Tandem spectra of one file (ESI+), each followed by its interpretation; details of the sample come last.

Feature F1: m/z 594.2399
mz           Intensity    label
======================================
119.0856     9
123.0803     7
126.0219     100          C2H8NO3S+
133.1012     10           C10H13+
149.0964     7            C10H13O+
208.0634     20           C7H14NO4S+
211.1481     10           C16H19+
225.1640     13           C17H21+
229.1588     19           C16H21O+
243.1741     22           C17H23O+
335.2364     35           C24H31O+
336.2397     9
353.2475     67           C24H33O2+
354.2512     15
460.2509     9
478.2621     82
479.2654     28
496.2731     8
Level 3: related to the [M+H]+ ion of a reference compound, CC(CCC(=O)NCCS(=O)(=O)O)C1CCC2C3CCC4CC(OS(=O)(=O)O)CCC4(C)C3CC(O)C12C, with +O -H2 (+13.9793 Da). 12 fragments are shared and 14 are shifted. So [M+H]+ of C26H43NO10S2. Treat the relationship as a lead only. tR 2.9 min.

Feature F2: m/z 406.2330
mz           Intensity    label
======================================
84.0446      4            C4H6NO+
84.0808      9            C5H10N+
86.0965      35           C5H12N+
100.0755     9            C5H10NO+
101.0711     4            C4H9N2O+
112.1121     22           C7H14N+
120.0807     4            C8H10N+
124.1117     4
126.1276     7            C8H16N+
127.0866     7            C6H11N2O+
166.0868     4            C9H12NO2+
169.1334     41           C9H17N2O+
170.1373     5
197.1283     10           C10H17N2O2+
213.1597     100          C11H21N2O2+ (loss of C10H11NO3)
214.1629     14
241.1547     19           C12H21N2O3+ (loss of C9H11NO2)
279.1693     4            C15H23N2O3+ (loss of C6H9NO2)
Likely formula C21H31N3O5 ([M+H]+, ion C21H32N3O5+). tR 2.9 min.

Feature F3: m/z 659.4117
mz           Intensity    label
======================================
70.0654      31           C4H8N+
72.0810      20           C4H10N+
84.0808      4
86.0965      58           C5H12N+
116.0702     6            C5H10NO2+
120.0808     32           C8H10N+
136.0756     7            C8H10NO+
185.1648     7            C10H21N2O+
187.1078     60           C8H15N2O3+
233.1647     61           C14H21N2O+
234.1678     6
261.1595     100          C15H21N2O2+
262.1627     20
341.1472     18
360.2280     58           C20H30N3O3+
361.2330     13
445.3157     9
473.3127     7
Likely formula C34H54N6O7 ([M+H]+, ion C34H55N6O7+). tR 3.0 min.

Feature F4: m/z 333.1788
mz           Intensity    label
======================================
120.0808     6            C8H10N+
162.0911     5            C10H12NO+ (loss of C8H13NO3)
181.0688     4
227.1181     4
228.1245     5            C11H18NO4+ (loss of C7H7N)
241.1340     3
242.1404     4
243.1492     5            C15H19N2O+ (loss of C3H6O3)
245.1286     8            C14H17N2O2+ (loss of C4H8O2)
257.1646     100          C16H21N2O+ (loss of C2H4O3)
258.1679     19
260.1514     6
286.1308     3
286.1877     3
291.1333     3
301.1539     25           C17H21N2O3+ (loss of CH4O)
302.1602     15
333.1799     48           C18H25N2O4+ precursor
Likely formula C18H24N2O4 ([M+H]+, ion C18H25N2O4+). tR 3.3 min.

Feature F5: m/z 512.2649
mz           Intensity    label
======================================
70.0654      9            C4H8N+
81.0702      19           C6H9+
84.0809      19           C5H10N+
86.0965      26           C5H12N+
95.0856      31           C7H11+
107.0855     20           C8H11+
109.1011     10           C8H13+
116.0708     11           C5H10NO2+
119.0851     15           C9H11+
126.0220     100          C2H8NO3S+
130.0650     11           C9H8N+
133.1012     10           C10H13+
140.0681     20
147.1168     24           C11H15+
149.1326     19           C11H17+
387.2525     71           C24H35O4+ (loss of C2H7NO3S)
388.2588     9
512.2654     10           C26H42NO7S+ precursor
Composition C26H42NO7S+; not identified further. tR 3.3 min.

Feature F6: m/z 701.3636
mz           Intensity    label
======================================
86.0966      8            C5H12N+
120.0807     100          C8H10N+
121.0845     6
143.1174     5            C7H15N2O+
189.1231     7            C8H17N2O3+
191.1181     16           C11H15N2O+
205.0975     6            C11H13N2O2+
219.1131     8            C12H15N2O2+
267.1489     29           C17H19N2O+
268.1533     5
295.1435     27           C18H19N2O2+
296.1465     4
336.1917     6            C17H26N3O4+
366.1815     17           C21H24N3O3+
367.1846     4
Composition C38H49N6O7+; not identified further. Class: Polypeptides. tR 3.5 min.

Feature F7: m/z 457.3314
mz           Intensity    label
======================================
95.0855      84           C7H11+
107.0855     56           C8H11+
109.1011     46           C8H13+
119.0855     51           C9H11+
133.1011     55           C10H13+
145.1012     45           C11H13+
147.1166     49           C11H15+
159.1169     44           C12H15+
161.1326     57           C12H17+
163.1482     49           C12H19+
173.1324     61           C13H17+
175.1481     62           C13H19+
187.1480     100          C14H19+
189.1637     61           C14H21+
201.1635     51           C15H21+
227.1795     55
233.1535     56
439.3213     55           C29H43O3+ (loss of H2O)
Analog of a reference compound (C=C(C)C1CCC2(C(=O)O)CCC3(C)C(CCC4C5(C)CCC(=O)C(C)(C)C5C(O)CC43C)C12); mass difference -14.0157, -CH2. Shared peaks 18, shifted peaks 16. That gives C29H44O4 ([M+H]+). The link is tentative. tR 3.6 min.

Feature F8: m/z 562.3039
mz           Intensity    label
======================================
86.0964      5
93.0700      5            C7H9+
95.0856      7            C7H11+
121.1011     5
133.1011     8            C10H13+
135.1169     5            C10H15+
147.1167     5            C11H15+
159.1165     8            C12H15+
229.1587     13           C16H21O+
243.1730     9            C17H23O+
269.1887     7            C19H25O+
271.2059     5            C19H27O+
319.2258     7            C20H31O3+
393.2787     14
411.2890     35
412.2940     12
429.2997     100          C24H45O4S+ (loss of C3H3NO5)
430.3036     34
Likely formula C27H44O9S ([M+NH4]+, ion C27H48NO9S+). tR 3.6 min.

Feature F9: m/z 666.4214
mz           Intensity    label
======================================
81.0700      20           C6H9+
95.0855      55           C7H11+
107.0856     28           C8H11+
109.1013     29           C8H13+
121.1011     21
123.1168     18           C9H15+
135.1168     31           C10H15+
149.1326     33           C11H17+
159.1167     36           C12H15+
161.1328     17           C12H17+
173.1325     25           C13H17+
189.1639     30           C14H21+
207.1742     17           C14H23O+
275.1635     37           C17H23O3+
451.3203     71
452.3229     23
469.3308     100          C30H45O4+ (loss of C6H15NO6)
470.3348     31
Ion formula probably C36H60NO10+. tR 3.7 min.

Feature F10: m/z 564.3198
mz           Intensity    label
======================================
81.0700      5            C6H9+
95.0856      7            C7H11+
145.1010     7            C11H13+
147.1170     6            C11H15+
159.1167     14           C12H15+
161.1323     6            C12H17+
173.1322     6            C13H17+
213.1638     8            C16H21+
227.1796     6            C17H23+
241.1950     6            C18H25+
255.2107     5            C19H27+
395.2949     8            C24H43O2S+ (loss of C3H7NO7)
413.3051     100          C24H45O3S+ (loss of C3H5NO6)
414.3085     35
430.3038     10
431.3152     58
432.3190     20
483.3500     5
Likely formula C27H46O9S ([M+NH4]+, ion C27H50NO9S+). Class: Steroids and steroid derivatives. tR 3.9 min.

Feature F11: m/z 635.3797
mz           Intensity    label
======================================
95.0855      77           C7H11+
107.0856     46           C8H11+
119.0857     48           C9H11+
121.1012     62
133.1013     51           C10H13+
145.1014     44           C11H13+
147.1169     49           C11H15+
159.1170     55           C12H15+
161.1326     48           C12H17+
163.1481     57           C12H19+
173.1326     45           C13H17+
175.1485     68           C13H19+
187.1481     77           C14H19+
189.1638     65           C14H21+
201.1638     56           C15H21+
289.1794     68           C18H25O3+
437.3052     100          C29H41O3+ (loss of C6H14O7)
455.3158     72           C29H43O4+ (loss of C6H12O6)
Composition C35H55O10+; not identified further. This ion alone may not settle the call. tR 4.0 min.

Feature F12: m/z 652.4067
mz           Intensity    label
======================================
95.0856      43           C7H11+
121.1012     25
133.1012     24           C10H13+
159.1170     31           C12H15+
161.1327     25           C12H17+
163.1482     32           C12H19+
173.1322     21           C13H17+
175.1479     37           C13H19+
187.1484     35           C14H19+
189.1638     31           C14H21+
201.1637     32           C15H21+
205.1586     23           C14H21O+
275.1636     31           C17H23O3+
289.1795     50           C18H25O3+
419.2936     21
437.3040     71
455.3153     100          C29H43O4+ (loss of C6H15NO6)
456.3189     41
Composition C35H58NO10+; not identified further. tR 4.0 min.

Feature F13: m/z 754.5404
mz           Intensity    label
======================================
72.0811      46           C4H10N+
86.0966      67           C5H12N+
157.1337     55           C8H17N2O+
185.1285     100          C9H17N2O2+
185.1641     22           C10H21N2O+
199.1806     10           C11H23N2O+
213.1603     34           C11H21N2O2+
227.1761     20           C12H23N2O2+
239.1751     12           C13H23N2O2+
284.1967     97           C14H26N3O3+
285.1997     12
298.2108     13
326.2432     16           C17H32N3O3+
369.2879     14
397.2812     49
398.2825     14
496.3503     15           C25H46N5O5+
510.3652     18           C26H48N5O5+
Likely formula C38H71N7O8 ([M+H]+, ion C38H72N7O8+). tR 4.0 min.

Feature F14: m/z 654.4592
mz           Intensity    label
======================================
86.0963      21
95.0856      54           C7H11+
109.1012     35           C8H13+
121.1013     26
133.1015     28           C10H13+
135.1173     47           C10H15+
149.1325     32           C11H17+
159.1167     26           C12H15+
163.1484     22           C12H19+
173.1324     21           C13H17+
175.1485     35           C13H19+
177.1635     23           C13H21+
189.1640     30           C14H21+
219.1747     33           C15H23O+
421.3464     35
439.3612     41
457.3671     100          C30H49O3+ (loss of C6H15NO6)
458.3708     36
Composition C36H64NO9+; not identified further. tR 4.1 min.

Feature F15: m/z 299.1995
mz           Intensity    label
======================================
81.0701      3            C6H9+
93.0699      3            C7H9+
95.0855      4            C7H11+
109.1012     4            C8H13+ (loss of C12H14O2)
119.0853     4            C9H11+ (loss of C11H16O2)
121.1011     5
131.0856     4            C10H11+ (loss of C10H16O2)
133.0648     8            C9H9O+ (loss of C11H18O)
134.0684     6
145.1012     58           C11H13+ (loss of C9H14O2)
146.1046     8
147.1170     3            C11H15+ (loss of C9H12O2)
171.1167     3            C13H15+ (loss of C7H12O2)
253.1945     3            C19H25+ (loss of CH2O2)
299.2000     100          C20H27O2+ precursor
Composition C20H27O2+; not identified further. tR 4.6 min.
Possible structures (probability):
CC(C)(O)c1ccc2c(c1)CCC1C(C)(C(=O)O)CCCC21C as [M+H-H2O]+ (30%)
C=C(C)c1ccc2c(c1)CCC1C(C)(C(=O)O)CCCC21C as [M+H]+ (13%)
C=CCc1ccc2c(c1)CCC1C(C)(C(=O)O)CCCC21C as [M+H]+ (7%)
C=Cc1c(C)ccc2c1CCC1C(C)(C(=O)O)CCCC21C as [M+H]+ (in silico) (4%)
none of these (46%)

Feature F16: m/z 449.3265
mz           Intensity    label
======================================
81.0701      34           C6H9+
93.0701      18           C7H9+
95.0857      36           C7H11+
97.1008      32           C7H13+
109.1012     29           C8H13+
119.0857     24           C9H11+
121.1011     24
133.0648     94           C9H9O+
133.1012     20           C10H13+
140.0681     35
145.1014     25           C11H13+
147.1169     18           C11H15+
159.1168     39           C12H15+
297.1333     24
395.2939     61           C27H39O2+ (loss of 3 H2O)
396.2964     21
413.3041     100          C27H41O3+ (loss of 2 H2O)
414.3084     30
Ion formula probably C27H45O5+. tR 4.6 min.

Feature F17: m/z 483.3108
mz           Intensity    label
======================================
81.0700      28           C6H9+
95.0856      46           C7H11+
107.0855     29           C8H11+
119.0856     40           C9H11+
121.1011     30
126.0218     26
133.1011     29           C10H13+
145.1012     33           C11H13+
147.1167     32           C11H15+
151.0755     40           C9H11O2+
159.1169     100          C12H15+
161.1326     45           C12H17+
173.1324     38           C13H17+
175.1480     35           C13H19+
185.1323     43
187.1480     30           C14H19+
203.1431     38           C14H19O+
437.3074     26           C29H41O3+ (loss of CH2O2)
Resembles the [M+H]+ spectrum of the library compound (CC1(C(=O)O)CCC2(C)CCC3(C)C(=C2C1)CC(=O)C1C2(C)CCC(=O)C(C)(C)C2CCC13C, m/z 469.3312); the precursor differs by +O -H2. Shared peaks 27, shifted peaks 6. Likely C30H42O5, observed as [M+H]+. The link is tentative. tR 4.7 min.

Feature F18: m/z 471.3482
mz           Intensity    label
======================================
81.0700      50           C6H9+
95.0855      100          C7H11+
105.0698     47           C8H9+
107.0855     68           C8H11+
109.1012     74           C8H13+
119.0855     60           C9H11+
121.1011     68
133.1011     59           C10H13+
135.1168     47           C10H15+
145.1012     53           C11H13+
147.1166     60           C11H15+
159.1169     68           C12H15+
161.1325     75           C12H17+
173.1325     51           C13H17+
175.1480     85           C13H19+
187.1480     68           C14H19+
205.1587     85           C14H21O+
453.3383     63           C30H45O3+ (loss of H2O)
Likely formula C30H46O4 ([M+H]+, ion C30H47O4+). tR 4.8 min.
Possible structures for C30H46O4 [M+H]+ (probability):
C=C(C)C1CCC2(C(=O)O)CCC3(C)C(CCC4C5(C)CCC(=O)C(C)(C)C5C(O)CC43C)C12 (10%)
Gypsogenin, CC1(C)CCC2(C(=O)O)CCC3(C)C(=CCC4C5(C)CCC(O)C(C)(C=O)C5CCC43C)C2C1 (7%)
none of these (83%)

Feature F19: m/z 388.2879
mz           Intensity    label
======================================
60.0448      33           C2H6NO+
70.0654      6            C4H8N+
88.0758      4            C4H10NO+
135.0474     7            C5H11O2S+
152.0740     25           C5H14NO2S+
306.2785     24           C20H36NO+ (loss of CH6O2S)
307.2820     6
324.2894     100          C20H38NO2+ (loss of CH4OS)
325.2927     26
370.2776     12           C21H40NO2S+ (loss of H2O)
371.2808     4
388.2883     6            C21H42NO3S+ precursor
Level 4: C21H42NO3S+. tR 5.1 min.

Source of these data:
Organism or sample type: Mus musculus
Acquired on: Q Exactive
Preparation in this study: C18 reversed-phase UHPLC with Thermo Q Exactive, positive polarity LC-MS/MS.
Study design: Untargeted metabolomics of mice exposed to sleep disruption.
Treatment: sleep disruption (group not specified)
Strain: C57BL/6N
Method: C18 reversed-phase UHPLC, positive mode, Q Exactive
Project: ONR MouseStudy
